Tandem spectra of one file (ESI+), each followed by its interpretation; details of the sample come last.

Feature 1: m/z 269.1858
Very strong: 123.0916 [C7H11N2+] / 179.1543 [C11H19N2+ (loss of C3H6O3)] / 269.1861 [C14H25N2O3+ precursor]
Strong: 122.0841 [C7H10N2+•] / 135.0910 [C8H11N2+] / 149.1071 [C9H13N2+] / 177.1014 / 182.1284 / 195.1124 [C10H15N2O2+ (loss of C4H10O)] / 233.1649 [C14H21N2O+ (loss of 2 H2O)] / 251.1744 [C14H23N2O2+ (loss of H2O)]
Medium: 134.0847 / 136.0977 [C5H14NO3+] / 147.0914 [C9H11N2+] / 159.0894 / 166.1459 / 191.1545 [C12H19N2+ (loss of C2H6O3)] / 203.1546 [C13H19N2+ (loss of CH6O3)]
Assignment: Best ion formula, uncertain: C14H25N2O3+. Confidence 0.56. Eluted at 237 s.
Candidates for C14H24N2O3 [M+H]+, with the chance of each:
CC(C)(C)C(c1cnc[nH]1)C(C)(C)C(O)C(=O)CO: 0.35
1-(4-methoxyoxan-4-yl)-2-(1-propan-2-ylpyrazol-3-yl)ethanol, COC1(C(O)Cc2ccn(C(C)C)n2)CCOCC1: 0.03
not listed: 0.62

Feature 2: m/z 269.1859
Very strong: 179.1544 [C11H19N2+ (loss of C3H6O3)] / 191.1548 [C12H19N2+ (loss of C2H6O3)] / 205.1703 [C13H21N2+ (loss of CH2O2 + H2O)] / 213.1232 [C10H17N2O3+ (loss of C4H8)] / 233.1640 [C14H21N2O+ (loss of 2 H2O)] / 269.1855 [C14H25N2O3+ precursor]
Strong: 121.0764 [C7H9N2+] / 122.0840 [C7H10N2+•] / 123.0910 [C7H11N2+] / 135.0924 [C8H11N2+] / 147.0920 [C9H11N2+] / 148.1001 [C9H12N2+•] / 149.1059 / 177.0993 / 207.1494 [C12H19N2O+ (loss of C2H6O2)] / 221.1663 / 251.1755 [C14H23N2O2+ (loss of H2O)]
Medium: 178.1483
Assignment: C14H25N2O3+; most likely C14H24N2O3 as [M+H]+. No structure assigned. Likely class: Diazines. Confidence 0.99. Eluted at 246 s.

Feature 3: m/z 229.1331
Very strong: 122.0835 [C7H10N2+•]
Strong: 107.0496 [C7H7O+] / 123.0910 [C7H11N2+] / 229.1342 [C14H17N2O+ precursor]
Medium: 121.0749 / 135.0905
Weak: 94.0666 / 98.9767
Assignment: C14H17N2O+; most likely C14H16N2O as [M+H]+. No structure assigned. Confidence 1.00. Eluted at 255 s.

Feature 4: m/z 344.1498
Very strong: 145.0282 [C9H5O2+] / 177.0540 [C10H9O3+]
Strong: 151.0751 [C9H11O2+]
Medium: 91.0543 / 117.0334 [C8H5O+] / 119.0519 / 121.0637 / 146.0320 / 149.0127 / 149.0577 / 178.0596 / 203.1158 / 342.1354
Assignment: C19H21NO5, seen as [M+H]+. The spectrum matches n-feruloyl-3-methoxytyramine, O(C)c1cc(C=CC(O)=NCCc2ccc(O)c(OC)c2)ccc1O (MSI level 2). A positional isomer or stereoisomer could give the same spectrum. (Phenylpropanoids and polyketides > Cinnamic acids and derivatives). Eluted at 256 s.

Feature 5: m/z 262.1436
Very strong: 145.0280 [C9H5O2+] / 177.0541 [C10H9O3+ (loss of C5H11N)]
Strong: 117.0350 / 178.0600
Medium: 89.0390 [C7H5+] / 131.0011 / 134.0366 / 146.0313 / 149.0106 / 149.0609 / 150.0594 / 163.0390 [C9H7O3+ (loss of C6H13N)] / 167.0205
Assignment: Composition C15H20NO3+; not identified further. Likely class: Cinnamic acids and derivatives. Confidence 1.00. Eluted at 273 s.

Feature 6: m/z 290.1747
Very strong: 137.0595 [C8H9O2+]
Strong: 138.0906 [C8H12NO+] / 290.1740 [C17H24NO3+ precursor]
Medium: 112.0766 [C6H10NO+] / 122.0356 / 138.0631 / 154.1228 [C9H16NO+]
Weak: 86.0977 / 117.0684 / 152.1071 / 163.0768
Assignment: Composition C17H24NO3+; not identified further. Likely class: Phenols. Confidence 0.99. Eluted at 293 s.

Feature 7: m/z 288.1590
Very strong: 203.0700 [C12H11O3+ (loss of C5H11N)]
Strong: 137.0594 [C8H9O2+] / 143.0496 [C10H7O+] / 171.0435 [C11H7O2+]
Medium: 115.0541 [C9H7+] / 138.0622 / 144.0547 / 160.0517 [C10H8O2+•] / 161.0578 / 175.0749 [C11H11O2+] / 188.0465 / 204.0738 / 288.1586 [C17H22NO3+ precursor]
Weak: 112.0750 / 132.0549 / 151.0993 / 152.1080 / 172.0502
Assignment: Composition C17H22NO3+; not identified further. Likely class: Phenols. Confidence 1.00. Eluted at 301 s.

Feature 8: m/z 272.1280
Very strong: 135.0439 [C8H7O2+] / 201.0544 [C12H9O3+ (*C(=O)C=CC=Cc1ccc2c(c1)OCO2)]
Strong: 115.0541 [C9H7+] / 143.0489 [C10H7O+] / 171.0440 [C11H7O2+] / 272.1280 [C16H18NO3+ precursor]
Medium: 159.0441 [C10H7O2+] / 173.0596 [C11H9O2+ (*C=CC=Cc1ccc2c(c1)OCO2)] / 202.0577
Weak: 98.0602 [C5H8NO+ (*C(=O)N1CCCC1)] / 116.0578 / 136.0474 / 137.0833 / 144.0525 / 172.0473
Assignment: Level 2: Piperyline | C16H17NO3 | [M+H]+ | O=C(C=CC=Cc1ccc2c(c1)OCO2)N1CCCC1. (Organoheterocyclic compounds / Benzodioxoles). Eluted at 314 s.

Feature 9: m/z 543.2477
Very strong: 272.1276 [C16H18NO3+]
Strong: 201.0552 [C12H9O3+] / 273.1315
Medium: 135.0431 [C8H7O2+]
Weak: 202.0588 / 274.1336
Assignment: Composition C32H35N2O6+; not identified further. Likely class: Benzodioxoles. Confidence 1.00. Eluted at 316 s.

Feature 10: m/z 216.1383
Very strong: 103.0543 [C8H7+] / 131.0489 [C9H7O+ (loss of C5H11N)]
Strong: 216.1371 [C14H18NO+ precursor]
Medium: 132.0533
Weak: 86.0984 / 104.0568 / 105.0448 / 131.0148
Assignment: Composition C14H18NO+; not identified further. Likely class: Cinnamic acids and derivatives. Confidence 1.00. Eluted at 317 s.

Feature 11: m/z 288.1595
Very strong: 135.0442 [C8H7O2+ methylenedioxybenzyl or methoxybenzoyl]
Strong: 138.0914 [C8H12NO+ (*C=CC(=O)N1CCCCC1)] / 288.1605 [C17H22NO3+ precursor]
Medium: 86.0975 / 136.0479 / 149.0114 / 153.1155 / 166.1217 [C10H16NO+ (*CCC=CC(=O)N1CCCCC1)]
Weak: 112.0763 [C6H10NO+ (*C(=O)N1CCCCC1)] / 131.0037 / 131.0485 [C9H7O+] / 138.1287 / 139.0056 / 161.0618 / 242.2469
Assignment: Neutral formula C17H21NO3 ([M+H]+); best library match Piperanine, SMILES O=C(C=CCCc1ccc2c(c1)OCO2)N1CCCCC1. (Organoheterocyclic compounds / Benzodioxoles). Eluted at 335 s.

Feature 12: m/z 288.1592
Very strong: 135.0439 [C8H7O2+ methylenedioxybenzyl or methoxybenzoyl]
Strong: 138.0913 [C8H12NO+ (*C=CC(=O)N1CCCCC1)] / 288.1592 [C17H22NO3+ precursor]
Medium: 136.0474
Weak: 139.0950 / 152.1070 [C9H14NO+ (*CC=CC(=O)N1CCCCC1)] / 153.1147 / 161.0594 [C10H9O2+]
Assignment: [M+H]+ of Piperanine (C17H21NO3); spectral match. C(C=CC(=O)N1CCCCC1)Cc1ccc2c(c1)OCO2 A positional isomer or stereoisomer could give the same spectrum. (Organoheterocyclic compounds / Benzodioxoles). Eluted at 338 s.

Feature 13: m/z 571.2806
Very strong: 286.1436 [C17H20NO3+]
Strong: 201.0544 [C12H9O3+] / 287.1471
Weak: 202.0578
Assignment: Composition C34H39N2O6+; not identified further. Likely class: Benzodioxoles. Confidence 1.00. Eluted at 342 s.

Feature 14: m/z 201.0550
Very strong: 115.0541 [C9H7+ (loss of C3H2O3)]
Strong: 143.0488 [C10H7O+ (loss of C2H2O2)]
Medium: 116.0568 / 171.0436 [C11H7O2+ (loss of CH2O)] / 201.0532 [C12H9O3+ precursor]
Weak: 89.0376 / 131.0518 / 135.0414 / 159.0437
Assignment: Composition C12H9O3+; not identified further. Likely class: Benzodioxoles. Confidence 1.00. Eluted at 344 s.
Candidates, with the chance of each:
Piperic Acid, O=C(O)C=CC=Cc1ccc2c(c1)OCO2 as [M+H-H2O]+: 0.30
4-(1,3-benzodioxol-5-ylmethylidene)cyclobut-2-en-1-one, O=C1C=CC1=Cc1ccc2c(c1)OCO2 as [M+H]+: 0.03
not listed: 0.67

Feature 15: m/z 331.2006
Very strong: 201.0542 [C12H9O3+] / 286.1433 [C17H20NO3+ (loss of C2H7N)]
Strong: 135.0431 [C8H7O2+]
Medium: 143.0485 [C10H7O+] / 171.0448 [C11H7O2+] / 173.0602 [C11H9O2+] / 202.0576 / 287.1470
Weak: 112.0746 / 115.0544 / 151.1013 / 288.1588
Assignment: C19H27N2O3+; most likely C19H26N2O3 as [M+H]+. No structure assigned. Likely class: Benzodioxoles. Confidence 0.99. Eluted at 345 s.

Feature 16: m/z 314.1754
Very strong: 131.0491 [C9H7O+]
Strong: 103.0551 [C8H7+] / 138.0905 [C8H12NO+] / 161.0594 [C10H9O2+]
Medium: 132.0510 / 135.0448 [C8H7O2+] / 149.0106 / 149.0629 / 153.1125 / 201.0909 [C13H13O2+] / 314.1729 [C19H24NO3+ precursor]
Weak: 112.0768 / 157.0694 / 187.0784
Assignment: Composition C19H24NO3+; not identified further. Likely class: Benzodioxoles. Confidence 1.00. Eluted at 367 s.

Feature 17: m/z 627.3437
Very strong: 314.1750 [C19H24NO3+]
Strong: 315.1780
Medium: 112.0761 [C6H10NO+] / 131.0495 [C9H7O+] / 161.0594 [C10H9O2+] / 227.0696 [C14H11O3+] / 312.1592 [C19H22NO3+]
Weak: 313.1628 / 316.1815
Assignment: Composition C38H47N2O6+; not identified further. Likely class: Benzodioxoles. Confidence 0.94. Eluted at 370 s.

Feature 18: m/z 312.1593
Very strong: 141.0698 [C11H9+] / 169.0647 [C12H9O+]
Strong: 131.0491 [C9H7O+] / 197.0595 [C13H9O2+] / 199.0752 [C13H11O2+] / 227.0702 [C14H11O3+ (loss of C5H11N)]
Medium: 103.0543 [C8H7+] / 112.0757 [C6H10NO+] / 138.0914 [C8H12NO+] / 142.0733 / 161.0598 [C10H9O2+] / 170.0681 / 198.0633 / 228.0735
Weak: 159.0439 / 164.1069 / 200.0790 / 312.1606 [C19H22NO3+ precursor]
Assignment: Composition C19H22NO3+; not identified further. Likely class: Benzodioxoles. Confidence 1.00. Eluted at 372 s.

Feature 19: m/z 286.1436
Very strong: 201.0546 [C12H9O3+ (*C(=O)C=CC=Cc1ccc2c(c1)OCO2)]
Strong: 115.0546 [C9H7+] / 135.0437 [C8H7O2+] / 143.0495 [C10H7O+] / 171.0446 [C11H7O2+] / 286.1437 [C17H20NO3+ precursor]
Medium: 144.0514 / 151.1002 / 159.0436 [C10H7O2+] / 173.0600 [C11H9O2+ (*C=CC=Cc1ccc2c(c1)OCO2)] / 202.0576
Weak: 112.0759 [C6H10NO+ (*C(=O)N1CCCCC1)] / 136.0455 / 172.0483 / 174.0664 / 203.0610
Assignment: C17H19NO3, seen as [M+H]+. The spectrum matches Piperine, O=C(C=CC=Cc1ccc2c(c1)OCO2)N1CCCCC1 (MSI level 2). Stereochemistry is not determined. Belongs to Alkaloids and derivatives. Eluted at 374 s.

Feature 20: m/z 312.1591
Very strong: 141.0697 [C11H9+] / 169.0646 [C12H9O+]
Strong: 131.0491 [C9H7O+] / 197.0593 [C13H9O2+] / 199.0749 [C13H11O2+] / 227.0700 [C14H11O3+ (loss of C5H11N)]
Medium: 103.0543 [C8H7+] / 112.0755 [C6H10NO+] / 138.0915 [C8H12NO+] / 142.0734 / 161.0594 [C10H9O2+] / 170.0681 / 228.0732
Weak: 159.0439 / 164.1071 / 198.0632 / 200.0784 / 312.1588 [C19H22NO3+ precursor]
Assignment: Composition C19H22NO3+; not identified further. Likely class: Benzodioxoles. Confidence 1.00. Eluted at 375 s.

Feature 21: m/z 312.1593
Very strong: 141.0697 [C11H9+] / 169.0647 [C12H9O+]
Strong: 131.0491 [C9H7O+] / 197.0596 [C13H9O2+] / 199.0751 [C13H11O2+] / 227.0701 [C14H11O3+ (loss of C5H11N)]
Medium: 103.0544 [C8H7+] / 112.0758 [C6H10NO+] / 138.0913 [C8H12NO+] / 142.0732 / 161.0597 [C10H9O2+] / 170.0683 / 228.0735
Weak: 159.0444 / 164.1066 / 198.0633 / 200.0786 / 312.1595 [C19H22NO3+ precursor]
Assignment: Composition C19H22NO3+; not identified further. Likely class: Benzodioxoles. Confidence 1.00. Eluted at 377 s.

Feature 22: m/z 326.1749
Very strong: 98.0602 [C5H8NO+] / 131.0490 [C9H7O+] / 165.1147 [C10H15NO+•]
Strong: 103.0546 [C8H7+] / 150.0910 [C9H12NO+] / 161.0599 [C10H9O2+]
Medium: 124.0758 [C7H10NO+] / 132.0523 / 166.1179 / 326.1747 [C20H24NO3+ precursor]
Weak: 95.0491 / 99.0640 / 135.0433 / 136.0754 / 137.0833 / 151.0935 / 162.0623 / 164.1069
Assignment: Composition C20H24NO3+; not identified further. Likely class: Benzodioxoles. Confidence 1.00. Eluted at 377 s.

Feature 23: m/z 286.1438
Very strong: 201.0547 [C12H9O3+ (*C(=O)C=CC=Cc1ccc2c(c1)OCO2)]
Strong: 115.0542 [C9H7+] / 135.0439 [C8H7O2+] / 143.0495 [C10H7O+]
Medium: 112.0762 [C6H10NO+ (*C(=O)N1CCCCC1)] / 136.0485 / 138.0901 / 149.0114 / 171.0445 [C11H7O2+] / 173.0587 [C11H9O2+ (*C=CC=Cc1ccc2c(c1)OCO2)] / 202.0576 / 286.1430 [C17H20NO3+ precursor]
Weak: 131.0021 / 159.0427 / 172.0468
Assignment: Piperine, C17H19NO3, [M+H]+, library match (level 2). SMILES C1CCCCN1C(=O)C=CC=Cc1ccc2c(c1)OCO2 Isomers are not excluded. (Alkaloids and derivatives). Eluted at 381 s.

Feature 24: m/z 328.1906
Very strong: 135.0434 [C8H7O2+]
Strong: 98.0600 [C5H8NO+] / 131.0483 [C9H7O+] / 328.1902 [C20H26NO3+ precursor]
Medium: 84.0817 [C5H10N+] / 103.0543 [C8H7+] / 136.0475 / 157.0654 [C11H9O+] / 159.0466 / 161.0596 [C10H9O2+] / 187.0751 [C12H11O2+] / 199.1115 [C14H15O+] / 229.1221 [C15H17O2+ (loss of C5H9NO)]
Weak: 72.0818 / 124.0758 [C7H10NO+] / 126.0913 / 165.1158 / 206.1549 [C13H20NO+]
Assignment: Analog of Pipernonaline (O=C(C=CCCCCC=Cc1ccc2c(c1)OCO2)N1CCCCC1); mass difference -14.0157, -CH2. 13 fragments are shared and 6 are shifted. So [M+H]+ of C20H25NO3. Treat the relationship as a lead only. Eluted at 385 s.

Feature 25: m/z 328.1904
Very strong: 135.0439 [C8H7O2+]
Strong: 131.0495 [C9H7O+] / 161.0605 [C10H9O2+] / 328.1884 [C20H26NO3+ precursor]
Medium: 98.0603 [C5H8NO+] / 103.0540 [C8H7+] / 124.0745 / 126.0903 / 132.0492 / 136.0461 / 157.0656 [C11H9O+] / 229.1219 [C15H17O2+ (loss of C5H9NO)]
Weak: 129.0692 / 165.1162 / 171.1159 / 185.0952 / 199.1130 / 206.1539
Assignment: Composition C20H26NO3+; not identified further. Likely class: Benzodioxoles. Confidence 1.00. Eluted at 387 s.

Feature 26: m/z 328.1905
Very strong: 131.0491 [C9H7O+]
Strong: 103.0543 [C8H7+] / 161.0595 [C10H9O2+]
Medium: 132.0529 / 167.1307
Weak: 135.0442 / 152.1077 / 328.1908 [C20H26NO3+ precursor]
Assignment: Composition C20H26NO3+; not identified further. Likely class: Benzodioxoles. Confidence 1.00. Eluted at 390 s.

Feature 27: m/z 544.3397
Very strong: 184.0728 [C5H15NO4P+]
Strong: 104.1072 [C5H14NO+] / 544.3407 [C28H51NO7P+ precursor]
Medium: 86.0962 [C5H12N+] / 124.9998 [C2H6O4P+] / 185.0763
Weak: 105.1094 / 258.1138 / 483.2508 / 526.3322
Assignment: [M+H]+ of LPC 20:4, C28H50NO7P (rule-based lipid annotation). Eluted at 390 s.

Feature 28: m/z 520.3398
Very strong: 184.0727 [C5H15NO4P+]
Strong: 104.1072 [C5H14NO+] / 520.3383 [C26H51NO7P+ precursor]
Medium: 86.0971 [C5H12N+] / 124.9999 [C2H6O4P+] / 185.0770 / 502.3318
Weak: 258.1097 / 337.2732
Assignment: Fragments are those of a lysophosphatidylcholine. Mass fits LPC 18:2, C26H50NO7P, as [M+H]+. Double-bond position and branching are not determined. Eluted at 390 s.

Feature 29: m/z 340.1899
Very strong: 112.0755 [C6H10NO+] / 131.0489 [C9H7O+] / 179.1303 [C11H17NO+•]
Strong: 103.0547 [C8H7+] / 138.0920 [C8H12NO+] / 161.0595 [C10H9O2+] / 164.1066 [C10H14NO+] / 340.1905 [C21H26NO3+ precursor]
Medium: 84.0816 [C5H10N+] / 113.0805 / 132.0533 / 135.0434 [C8H7O2+] / 150.0919 [C9H12NO+] / 178.1225 [C11H16NO+] / 180.1340 / 187.0764 / 227.1080
Weak: 218.1528
Assignment: Composition C21H26NO3+; not identified further. Likely class: Benzodioxoles. Confidence 0.99. Eluted at 400 s.

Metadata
Source given for the study: food metagenome
Acquired on: maXis
Preparation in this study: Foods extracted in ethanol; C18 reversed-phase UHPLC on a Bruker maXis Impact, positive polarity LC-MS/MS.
Run details: method: C18 RP-UHPLC, positive mode, maXis Impact; material: food; extract: ethanol; dose: 10x dilution
Title: FOOD Project - Plate 1
Keywords: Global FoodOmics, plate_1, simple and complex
